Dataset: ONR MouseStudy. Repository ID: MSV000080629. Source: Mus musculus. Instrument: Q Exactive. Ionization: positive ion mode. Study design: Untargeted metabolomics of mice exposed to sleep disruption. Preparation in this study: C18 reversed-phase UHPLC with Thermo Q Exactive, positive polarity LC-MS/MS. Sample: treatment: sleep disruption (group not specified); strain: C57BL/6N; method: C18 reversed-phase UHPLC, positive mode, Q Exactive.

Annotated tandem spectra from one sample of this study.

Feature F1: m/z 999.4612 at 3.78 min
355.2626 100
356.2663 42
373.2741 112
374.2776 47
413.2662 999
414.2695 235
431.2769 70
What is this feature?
No annotation.

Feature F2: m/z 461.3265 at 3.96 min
81.0700 659 C6H9+
95.0855 837 C7H11+
107.0855 746 C8H11+
109.1013 631 C8H13+
119.0856 734 C9H11+
121.1012 768
133.1011 631
136.0617 698
145.1012 636 C11H13+
147.1165 595 C11H15+
159.1170 999 C12H15+
161.1325 692 C12H17+
173.1324 500 C13H17+
185.1329 525 C14H17+
187.1484 555 C14H19+
247.1688 578 C16H23O2+
413.3043 586 C27H41O3+ (CH4O2 lost)
443.3185 744 C28H43O4+ (H2O lost)
What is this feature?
The ion is best explained as C28H45O5+.

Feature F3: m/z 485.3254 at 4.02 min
81.0701 474 C6H9+
95.0855 999 C7H11+
107.0856 591 C8H11+
109.1013 529 C8H13+
119.0856 681 C9H11+
121.1012 584
133.1011 625
145.1011 703 C11H13+
147.1168 576 C11H15+
149.1324 478 C11H17+
157.1014 472 C12H13+
159.1169 763 C12H15+
161.1326 588 C12H17+
171.1169 462 C13H15+
173.1325 825 C13H17+
175.1482 585 C13H19+
187.1484 521 C14H19+
413.3051 778 C27H41O3+ (C3H4O2 lost)
Identity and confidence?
Composition C30H45O5+; not identified further.

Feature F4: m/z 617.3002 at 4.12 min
120.0806 351 C8H10N+
146.0601 467 C9H8NO+
164.0706 450 C9H10NO2+
166.0862 264 C9H12NO2+
180.1017 433 C10H14NO2+
194.0805 143 C10H12NO3+
251.1179 218 C16H15N2O+
265.1335 841 C17H17N2O+
266.1362 189
271.1438 205 C16H19N2O2+
285.1587 427 C17H21N2O2+
289.1545 243 C16H21N2O3+
299.1380 209 C17H19N2O3+
311.1381 846 C18H19N2O3+
312.1437 258
347.1605 180 C18H23N2O5+
430.2126 999 C26H28N3O3+ (C8H13NO4 lost)
431.2140 350
Which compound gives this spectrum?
C34H41N4O7+; most likely C34H40N4O7 as [M+H]+. No structure assigned.
Candidates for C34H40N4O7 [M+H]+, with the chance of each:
- C=CC1=C(C)C(Cc2[nH]c(C3c4[nH]c(Cc5[nH]c(C=O)c(C)c5CC)c(C)c4C(O)C3C(=O)O)c(CCC(=O)O)c2C)NC1=O (in silico), p=0.11
- none of these, p=0.89

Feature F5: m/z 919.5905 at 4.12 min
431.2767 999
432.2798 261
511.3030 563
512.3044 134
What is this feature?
Not annotated.

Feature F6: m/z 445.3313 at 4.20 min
95.0856 312 C7H11+
97.0648 999 C6H9O+
107.0855 246 C8H11+
119.0856 300 C9H11+
121.1012 281
133.1012 240
147.1168 253 C11H15+
159.1169 648 C12H15+
161.1325 366 C12H17+
173.1325 453 C13H17+
175.1481 232 C13H19+
199.1481 388 C15H19+
217.1589 247 C15H21O+
369.2789 509 C25H37O2+ (C3H8O2 lost)
427.2473 302
427.3212 730 C28H43O3+ (H2O lost)
428.3248 234
445.3317 267 C28H45O4+ (precursor)
What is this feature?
C28H45O4+; most likely C28H44O4 as [M+H]+. No structure assigned.

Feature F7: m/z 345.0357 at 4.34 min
58.9954 78 C2H3S+
67.0546 25 C5H7+
81.0699 35
86.9900 52 C3H3OS+
93.0699 30
95.0855 40
105.0005 25 C3H5O2S+
107.0854 24
109.1011 27
119.0855 35
121.1010 26
241.0429 267 C13H9N2OS+ (C3H4O2S lost)
242.0461 49
258.0039 419 C13H8NOS2+ (C3H5NO2 lost)
259.0071 66
299.0299 537 C15H11N2OS2+ (CH2O2 lost)
300.0332 128
345.0363 999 C16H13N2O3S2+ (precursor)
Identity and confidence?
C16H13N2O3S2+; most likely C16H12N2O3S2 as [M+H]+. No structure assigned.
Candidates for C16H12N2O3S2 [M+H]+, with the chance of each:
- O=C(O)C1CSC(C2=NC3=CC(C=c4cc(O)ccc4=C3)S2)=N1, p=0.08
- COc1ccc2c(ccc3nc(C4=NC(C(=O)O)CS4)sc32)c1 (in silico), p=0.05
- none of these, p=0.87

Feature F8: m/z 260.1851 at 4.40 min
81.0700 63 C6H9+ (C7H17NO4 lost)
105.0698 49 C8H9+ (C5H17NO4 lost)
119.0855 41 C9H11+ (C4H15NO4 lost)
123.1167 65 C9H15+ (C4H11NO4 lost)
147.1167 354 C11H15+ (C2H11NO4 lost)
148.1201 43
157.1012 50 C12H13+ (CH13NO4 lost)
165.1273 185 C11H17O+ (C2H9NO3 lost)
175.1117 84 C12H15O+ (CH11NO3 lost)
193.1221 68 C12H17O2+ (CH9NO2 lost)
211.1324 59 C12H19O3+ (CH7NO lost)
229.1434 999 C12H21O4+ (CH5N lost)
230.1467 157
243.1582 85 C13H23O4+ (NH3 lost)
What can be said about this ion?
C13H26NO4+; most likely C13H22O4 as [M+NH4]+. No structure assigned.

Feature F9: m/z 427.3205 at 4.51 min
69.0702 300 C5H9+
81.0701 439 C6H9+
93.0700 288 C7H9+
95.0855 569 C7H11+
107.0857 442 C8H11+
109.1011 615 C8H13+
121.1012 415
123.1168 297 C9H15+
133.1011 409
135.1166 288 C10H15+
145.1012 375 C11H13+
147.1168 340 C11H15+
159.1170 612 C12H15+
173.1326 300 C13H17+
228.1053 625
409.3091 695 C28H41O2+ (H2O lost)
410.3150 292
427.3202 999 C28H43O3+ (precursor)
Annotation?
Composition C28H43O3+; not identified further.

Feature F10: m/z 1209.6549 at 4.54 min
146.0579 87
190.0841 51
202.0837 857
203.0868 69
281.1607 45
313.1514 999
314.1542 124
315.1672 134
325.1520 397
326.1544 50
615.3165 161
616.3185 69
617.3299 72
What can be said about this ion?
No annotation.

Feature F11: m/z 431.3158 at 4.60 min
81.0700 275 C6H9+
93.0698 210 C7H9+
95.0855 370 C7H11+
97.1014 149
105.0698 162 C8H9+
107.0854 248 C8H11+
109.1012 267 C8H13+
119.0853 187 C9H11+
121.1013 206
133.0648 999
133.1009 214
135.1167 184 C10H15+
145.1011 311 C11H13+
147.1169 194 C11H15+
159.1167 253 C12H15+
395.2941 292 C27H39O2+ (2 H2O lost)
413.3049 737 C27H41O3+ (H2O lost)
414.3093 221
Which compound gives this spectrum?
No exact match. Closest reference: Deoxycholic acid, CC(CCC(=O)O)C1CCC2C3CCC4CC(O)CCC4(C)C3CC(O)C12C ([M+H-H2O]+ 375.2894), shifted by +56.0262 (+C3H4O). That gives C27H43O4+. The scaffold is a hypothesis.

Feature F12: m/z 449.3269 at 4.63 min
81.0700 166 C6H9+
95.0855 173 C7H11+
97.1012 265 C7H13+
107.0856 145 C8H11+
109.1013 179 C8H13+
133.0648 999 C9H9O+
134.0680 136
143.0856 175 C11H11+
145.1012 238 C11H13+
157.1012 171 C12H13+
159.1169 262 C12H15+
253.1953 158
271.2047 135 C19H27O+ (C8H18O4 lost)
297.1320 228
395.2944 584 C27H39O2+ (3 H2O lost)
396.2974 146
413.3051 775 C27H41O3+ (2 H2O lost)
414.3082 273
What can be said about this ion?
Ion formula probably C27H45O5+.

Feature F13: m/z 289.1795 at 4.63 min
81.0700 128 C6H9+
90.9766 65
95.0856 128 C7H11+ (C11H14O3 lost)
109.1013 120 C8H13+ (C10H12O3 lost)
121.1012 46
135.0802 72 C9H11O+ (C9H14O2 lost)
151.0754 772 C9H11O2+ (C9H14O lost)
152.0788 77
163.0754 249 C10H11O2+ (C8H14O lost)
177.0910 274 C11H13O2+ (C7H12O lost)
189.0909 118 C12H13O2+ (C6H12O lost)
191.1066 999 C12H15O2+ (C6H10O lost)
192.1099 164
203.1067 132 C13H15O2+ (C5H10O lost)
205.1223 81 C13H17O2+ (C5H8O lost)
215.1066 94 C14H15O2+ (C4H10O lost)
271.1690 203 C18H23O2+ (H2O lost)
289.1790 126 C18H25O3+ (precursor)
What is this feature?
Composition C18H25O3+; not identified further.

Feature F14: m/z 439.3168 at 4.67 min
81.0700 723 C6H9+
93.0699 457 C7H9+
95.0854 841 C7H11+
107.0854 577 C8H11+
109.1012 766 C8H13+
119.0855 559 C9H11+
121.1009 659
123.0802 519 C8H11O+
126.0661 679
133.1010 546
145.1011 697 C11H13+
147.1168 518 C11H15+
149.0963 999 C10H13O+
159.1168 663 C12H15+
173.1326 625 C13H17+
175.1478 449 C13H19+
187.1478 570 C14H19+
189.1268 504 C13H17O+
Annotation?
Composition C29H43O3+; not identified further. Likely class: Prenol lipids.

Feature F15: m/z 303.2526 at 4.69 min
67.0545 362 C5H7+
69.0702 955 C5H9+
81.0700 828 C6H9+
83.0856 821 C6H11+
91.0542 359 C7H7+
95.0855 999 C7H11+
97.1012 888 C7H13+
107.0855 370 C8H11+ (C9H24O4 lost)
109.1012 496 C8H13+ (C9H22O4 lost)
111.1169 411 C8H15+ (C9H20O4 lost)
121.1011 766
133.1011 363
135.1167 769 C10H15+ (C7H20O4 lost)
147.1168 394 C11H15+ (C6H20O4 lost)
161.1324 359 C12H17+ (C5H18O4 lost)
180.1019 422
217.1951 924 C16H25+ (CH10O4 lost)
235.2055 846 C16H27O+ (CH8O3 lost)
What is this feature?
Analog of Nephrosteranic acid (CCCCCCCCCCCC1OC(=O)C(C)C1C(=O)O); mass difference +4.0313, +H4. Formula C17H34O4, [M+H]+. The link is tentative.

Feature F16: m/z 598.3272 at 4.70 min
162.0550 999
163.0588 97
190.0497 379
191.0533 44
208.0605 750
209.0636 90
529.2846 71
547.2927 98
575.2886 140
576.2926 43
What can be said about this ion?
Not annotated.

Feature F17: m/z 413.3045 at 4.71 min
81.0701 538 C6H9+
95.0855 488 C7H11+
107.0854 296 C8H11+
109.1012 355 C8H13+
121.1012 278
133.1010 296
145.1010 287 C11H13+
147.1167 276 C11H15+
157.1012 465 C12H13+
159.1169 487 C12H15+
161.1327 323 C12H17+
175.1117 367 C12H15O+
185.1324 265 C14H17+
252.1871 483
253.1940 339
395.2940 999 C27H39O2+ (H2O lost)
396.2966 309
413.3053 346 C27H41O3+ (precursor)
Identity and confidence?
Level 3: related to the [M+H-H2O]+ ion of 9-acetyl-17-hydroxy-10,14-dimethyl-20-oxahexacyclo[11.9.0.0<2,10>.0<4,9>.0<14, 19>.0<19,21>]docosane, CC(=O)C12CCCCC1CC1C3CC4OC45CC(O)CCC5(C)C3CCC12C, with +C2H4O (+44.0262 Da). That gives C27H41O3+. The formula is firmer than the structure.

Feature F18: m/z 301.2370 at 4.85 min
67.0546 290 C5H7+
69.0702 125 C5H9+
81.0701 468 C6H9+
83.0857 111 C6H11+
95.0855 600 C7H11+
97.1011 162 C7H13+
107.0854 151 C8H11+ (C9H22O4 lost)
109.1012 542 C8H13+ (C9H20O4 lost)
121.1012 248
123.1168 259 C9H15+ (C8H18O4 lost)
133.1012 161
135.1167 191 C10H15+ (C7H18O4 lost)
159.1170 107 C12H15+ (C5H18O4 lost)
215.1796 225 C16H23+ (CH10O4 lost)
233.1900 285 C16H25O+ (CH8O3 lost)
251.2004 999 C16H27O2+ (CH6O2 lost)
252.2039 178
269.2107 207 C16H29O3+ (CH4O lost)
Which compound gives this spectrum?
C17H33O4+; most likely C17H32O4 as [M+H]+. No structure assigned. Likely class: Fatty Acyls.
Candidates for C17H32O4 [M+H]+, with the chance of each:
- methyl 16-hydroxy-9-oxohexadecanoate, COC(=O)CCCCCCCC(=O)CCCCCCCO, p=0.49
- methyl 16-hydroxy-8-oxohexadecanoate, COC(=O)CCCCCCC(=O)CCCCCCCCO, p=0.05
- none of these, p=0.46

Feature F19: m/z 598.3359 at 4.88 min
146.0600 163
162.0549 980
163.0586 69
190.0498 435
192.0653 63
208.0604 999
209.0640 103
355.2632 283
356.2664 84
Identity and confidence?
No annotation.

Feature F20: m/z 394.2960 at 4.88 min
60.0812 214 C3H10N+
67.0546 91 C5H7+
69.0703 74 C5H9+
79.0545 65 C6H7+
81.0701 180 C6H9+
85.0285 999 C4H5O2+
93.0699 137 C7H9+
95.0855 180 C7H11+
107.0855 136 C8H11+
109.1011 126 C8H13+
121.1011 139
133.1009 72
135.1168 77 C10H15+
144.1024 60 C7H14NO2+
149.1325 63 C11H17+
159.1167 66
191.1796 57 C14H23+
394.2985 614 C23H40NO4+ (precursor)
What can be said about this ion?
Level 3: related to CAR 20:4, with -C4H6 (-54.0470 Da). So [M+H]+ of C23H39NO4. The formula is firmer than the structure.

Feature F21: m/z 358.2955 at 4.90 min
60.0812 115 C3H10N+
81.0701 229 C6H9+
83.0857 96 C6H11+
85.0285 999 C4H5O2+
93.0699 102 C7H9+
95.0855 203 C7H11+
105.0698 105 C8H9+
107.0855 144 C8H11+
109.1012 202 C8H13+
119.0855 136 C9H11+
121.1011 174
133.1011 130
135.1167 197 C10H15+
147.1168 175 C11H15+
149.0962 141 C10H13O+
149.1325 99 C11H17+
161.1325 170 C12H17+ (C8H23NO4 lost)
358.2939 440 C20H40NO4+ (precursor)
Identity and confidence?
Composition C20H40NO4+; not identified further. Likely class: Fatty Acyls.

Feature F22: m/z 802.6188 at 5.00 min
195.1380 40 C12H19O2+
215.1797 48 C16H23+
339.2682 108 C24H35O+
355.2631 80 C24H35O2+
356.2668 75
357.2788 999 C24H37O2+
358.2823 227
373.2737 40 C24H37O3+
374.2770 49
375.2886 73 C24H39O3+
408.3108 43 C24H42NO4+
409.3083 45 C28H41O2+
410.3245 55 C24H44NO4+
413.2662 205 C26H37O4+
What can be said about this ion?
Composition C48H84NO8+; not identified further. Another ion of the same compound would help confirm this.

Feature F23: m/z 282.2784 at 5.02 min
55.0547 146 C4H7+
56.0500 102 C3H6N+
57.0704 154 C4H9+
67.0546 134 C5H7+
69.0702 278 C5H9+
71.0858 114 C5H11+
81.0701 240 C6H9+
83.0857 196 C6H11+ (C12H25NO lost)
93.0698 164 C7H9+ (C11H27NO lost)
95.0855 249 C7H11+ (C11H25NO lost)
97.1011 184 C7H13+ (C11H23NO lost)
107.0856 110 C8H11+ (C10H25NO lost)
109.1013 167 C8H13+ (C10H23NO lost)
121.1010 127
133.0647 245
135.1168 111 C10H15+ (C8H21NO lost)
252.2682 160 C17H34N+ (CH2O lost)
282.2784 999 C18H36NO+ (precursor)
What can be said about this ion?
Composition C18H36NO+; not identified further.

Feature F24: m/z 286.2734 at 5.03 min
57.0704 142 C4H9+
60.0448 126 C2H6NO+
62.0605 108 C2H8NO+
67.0545 87 C5H7+
69.0703 128 C5H9+
71.0859 113 C5H11+
81.0701 158 C6H9+
83.0857 103 C6H11+
86.0600 92 C4H8NO+
95.0854 239 C7H11+ (C10H25NO2 lost)
109.1013 118 C8H13+ (C9H23NO2 lost)
121.1013 109
240.2684 126 C16H34N+ (CH2O2 lost)
256.2632 394 C16H34NO+ (CH2O lost)
257.2668 86
268.2272 128
268.2630 300 C17H34NO+ (H2O lost)
286.2735 999 C17H36NO2+ (precursor)
What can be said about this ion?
C17H36NO2+; most likely C17H35NO2 as [M+H]+. No structure assigned.

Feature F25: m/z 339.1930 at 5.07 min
62.0605 165
67.0545 106 C5H7+
69.0703 107 C5H9+
81.0700 231 C6H9+
83.0857 95 C6H11+
93.0699 88 C7H9+
95.0855 216 C7H11+
97.1012 75 C7H13+
107.0855 97 C8H11+
109.1013 130 C8H13+
121.1012 115
123.0442 92 C7H7O2+
123.1169 78 C9H15+
135.1167 96 C10H15+
321.1819 999 C20H26NaO2+ (H2O lost)
322.1854 269
322.2737 80
339.1925 254 C20H28NaO3+ (precursor)
Identity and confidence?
C20H28NaO3+; most likely C20H28O3 as [M+Na]+. No structure assigned.

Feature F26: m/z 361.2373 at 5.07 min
67.0546 81 C5H7+
81.0701 160 C6H9+
93.0699 76 C7H9+
95.0855 121 C7H11+
107.0855 67 C8H11+
109.1013 127 C8H13+
121.1011 121
135.0804 109 C9H11O+
137.0597 999 C8H9O2+
138.0632 87
153.0912 74 C9H13O2+
167.1069 72 C10H15O2+ (C12H18O2 lost)
275.2001 262 C18H27O2+ (C4H6O2 lost)
276.2029 68
293.2106 549 C18H29O3+ (C4H4O lost)
294.2138 144
325.2370 188
361.2355 75 C22H33O4+ (precursor)
What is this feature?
Composition C22H33O4+; not identified further.

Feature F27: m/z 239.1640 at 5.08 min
67.0546 76 C5H7+ (C9H16O3 lost)
69.0702 545 C5H9+ (C9H14O3 lost)
81.0700 96 C6H9+ (C8H14O3 lost)
83.0128 56
95.0855 190 C7H11+ (C7H12O3 lost)
109.1012 999 C8H13+ (C6H10O3 lost)
110.1045 88
119.0855 55
123.1167 200 C9H15+ (C5H8O3 lost)
125.0961 55 C8H13O+ (C6H10O2 lost)
137.0961 68 C9H13O+ (C5H10O2 lost)
139.0753 77 C8H11O2+ (C6H12O lost)
147.1168 123
153.0910 329 C9H13O2+ (C5H10O lost)
165.0910 203 C10H13O2+ (C4H10O lost)
175.1480 75
221.1537 670 C14H21O2+ (H2O lost)
222.1569 112
What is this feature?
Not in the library, but it fragments like 6-[(2Z)-pent-2-en-1-yl]oxan-2-one (CCC=CCC1CCCC(=O)O1) offset by +70.0419 = +C4H6O. That gives C14H22O3 ([M+H]+). The formula is firmer than the structure.

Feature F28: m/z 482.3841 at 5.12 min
81.0700 196 C6H9+
84.0809 142
95.0855 220 C7H11+
107.0855 152 C8H11+
109.1012 188 C8H13+
121.1011 123
145.1011 191 C11H13+
147.1168 157 C11H15+
149.0961 210 C10H13O+
159.1168 182 C12H15+
161.1324 154 C12H17+
213.1637 117 C16H21+
311.2575 206 C19H35O3+ (C9H17NO2 lost)
411.3253 999 C28H43O2+ (H9NO3 lost)
412.3289 390
429.3364 912 C28H45O3+ (2 H2O + NH3 lost)
430.3398 300
463.2816 227
Identity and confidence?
C28H52NO5+; most likely C28H48O5 as [M+NH4]+. No structure assigned.
Candidates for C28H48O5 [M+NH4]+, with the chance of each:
- CC(CCC(C)C1CCC2C3C(O)CC4CC(O)CCC4(C)C3CC(O)C12C)C(C)C(=O)O, p=0.05
- CCC1C(O)C2C3CCC(C(C)CC(C)C(=O)O)C3(C)C(O)CC2C2(C)CCC(O)CC12C, p=0.04
- CCC1C2CC(O)CCC2(C)C2CC(O)C3(C)C(C(C)CC(C)C(=O)O)CCC3C2C1(C)O, p=0.03
- none of these, p=0.88

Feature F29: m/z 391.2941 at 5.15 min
91.0542 213 C7H7+
117.0698 476 C9H9+
118.0732 41
134.0963 64 C9H12N+
149.0233 74 C8H5O3+
152.1070 999 C9H14NO+
153.1104 95
162.0912 103 C10H12NO+
205.1336 106 C12H17N2O+ (C11H22O2 lost)
373.2848 221 C23H37N2O2+ (H2O lost)
374.2878 56
Annotation?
Composition C23H39N2O3+; not identified further. Likely class: Carboxylic acids and derivatives.
